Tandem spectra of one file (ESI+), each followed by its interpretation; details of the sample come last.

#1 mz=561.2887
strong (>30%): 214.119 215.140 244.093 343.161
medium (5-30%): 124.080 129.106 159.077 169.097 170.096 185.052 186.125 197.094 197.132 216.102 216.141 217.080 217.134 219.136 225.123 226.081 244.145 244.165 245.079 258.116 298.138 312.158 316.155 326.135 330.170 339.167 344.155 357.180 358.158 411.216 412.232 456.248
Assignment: Likely formula C23H40N6O10 ([M+H]+, ion C23H41N6O10+). It comes off at 66 s.
Fragment ions: m/z 159.077 C6H11N2O3+; m/z 169.097 C8H13N2O2+; m/z 170.096 C12H12N+; m/z 197.132 C15H17+; m/z 214.119 C9H16N3O3+; m/z 215.140 C10H19N2O3+; m/z 216.102 C13H14NO2+; m/z 217.134 C13H17N2O+; m/z 225.123 C11H17N2O3+; m/z 244.093 C9H14N3O5+; m/z 244.145 C14H18N3O+; m/z 244.165 C11H22N3O3+; m/z 312.158 C14H22N3O5+; m/z 326.135 C14H20N3O6+; m/z 357.180 C20H25N2O4+; m/z 358.158 C10H24N5O9+; m/z 456.248 C20H34N5O7+ (C3H7NO3 lost)

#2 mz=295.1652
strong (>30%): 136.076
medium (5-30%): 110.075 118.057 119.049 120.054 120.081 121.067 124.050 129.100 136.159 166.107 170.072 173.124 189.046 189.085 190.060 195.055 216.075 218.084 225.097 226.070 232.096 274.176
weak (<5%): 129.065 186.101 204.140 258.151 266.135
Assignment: Likely formula C15H22N2O4 ([M+H]+, ion C15H23N2O4+). Class: Carboxylic acids and derivatives. It comes off at 85 s.
Fragment ions: m/z 119.049 C8H7O+ (C7H16N2O3 lost); m/z 120.081 C8H10N+ (C7H13NO4 lost); m/z 129.065 C5H9N2O2+ (C10H14O2 lost); m/z 136.076 C8H10NO+ (C7H13NO3 lost); m/z 166.107 C6H16NO4+ (C9H7N lost); m/z 204.140 C13H18NO+ (C2H5NO3 lost); m/z 232.096 C13H14NO3+ (C2H9NO lost)

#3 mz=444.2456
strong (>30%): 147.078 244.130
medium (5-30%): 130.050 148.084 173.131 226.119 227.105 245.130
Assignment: Likely formula C19H33N5O7 ([M+H]+, ion C19H34N5O7+). It comes off at 86 s.
Structure candidates for C19H33N5O7 [M+H]+, most likely first: CCC(C)C(NC(=O)C(N)CO)C(=O)N1CCCC1C(=O)NC(CCC(N)=O)C(=O)O (in silico), p=0.13; CC(C)CC(NC(=O)C(N)CO)C(=O)N1CCCC1C(=O)NC(CCC(N)=O)C(=O)O (in silico), p=0.06; none of these, p=0.81
Fragment ions: m/z 130.050 C5H8NO3+; m/z 147.078 C5H11N2O3+; m/z 173.131 C13H17+; m/z 226.119 C10H16N3O3+; m/z 244.130 C10H18N3O4+

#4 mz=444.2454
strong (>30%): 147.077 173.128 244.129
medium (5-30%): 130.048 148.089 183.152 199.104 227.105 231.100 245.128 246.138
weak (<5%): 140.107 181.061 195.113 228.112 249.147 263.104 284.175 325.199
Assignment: Likely formula C19H33N5O7 ([M+H]+, ion C19H34N5O7+). It comes off at 76 s.
Structure candidates for C19H33N5O7 [M+H]+, most likely first: CCC(C)C(NC(=O)C(N)CO)C(=O)N1CCCC1C(=O)NC(CCC(N)=O)C(=O)O (in silico), p=0.13; CC(C)CC(NC(=O)C(N)CO)C(=O)N1CCCC1C(=O)NC(CCC(N)=O)C(=O)O (in silico), p=0.06; none of these, p=0.81
Fragment ions: m/z 140.107 C8H14NO+; m/z 147.077 C5H11N2O3+; m/z 173.128 C8H17N2O2+; m/z 181.061 C8H9N2O3+; m/z 195.113 C10H15N2O2+; m/z 199.104 C4H15N4O5+; m/z 228.112 C13H14N3O+; m/z 244.129 C10H18N3O4+; m/z 284.175 C17H22N3O+ (C2H12N2O6 lost)

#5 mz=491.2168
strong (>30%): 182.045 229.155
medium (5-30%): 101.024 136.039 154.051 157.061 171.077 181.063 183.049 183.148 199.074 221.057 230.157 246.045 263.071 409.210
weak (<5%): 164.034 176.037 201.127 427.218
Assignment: Likely formula C20H34N4O8S ([M+H]+, ion C20H35N4O8S+). Class: Polypeptides. It comes off at 89 s.
Fragment ions: m/z 101.024 C4H5O3+; m/z 136.039 C7H6NO2+; m/z 154.051 C7H8NO3+; m/z 157.061 C6H9N2O3+; m/z 164.034 C8H6NO3+; m/z 171.077 C7H11N2O3+; m/z 176.037 C6H10NO3S+; m/z 181.063 C5H13N2O3S+; m/z 182.045 C8H8NO4+; m/z 183.148 C10H19N2O+; m/z 201.127 C14H17O+; m/z 229.155 C11H21N2O3+; m/z 246.045 C9H12NO5S+; m/z 427.218 C19H31N4O7+ (CH4OS lost)

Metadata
Source: Vibrio coralliilyticus
MS platform: maXis
Treatment: monoculture
Material: bacterial culture
Setting: 28 °C
Method: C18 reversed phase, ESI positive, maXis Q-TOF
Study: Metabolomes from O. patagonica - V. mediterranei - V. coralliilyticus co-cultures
Tags: Coral, vibrio, Coral bleaching
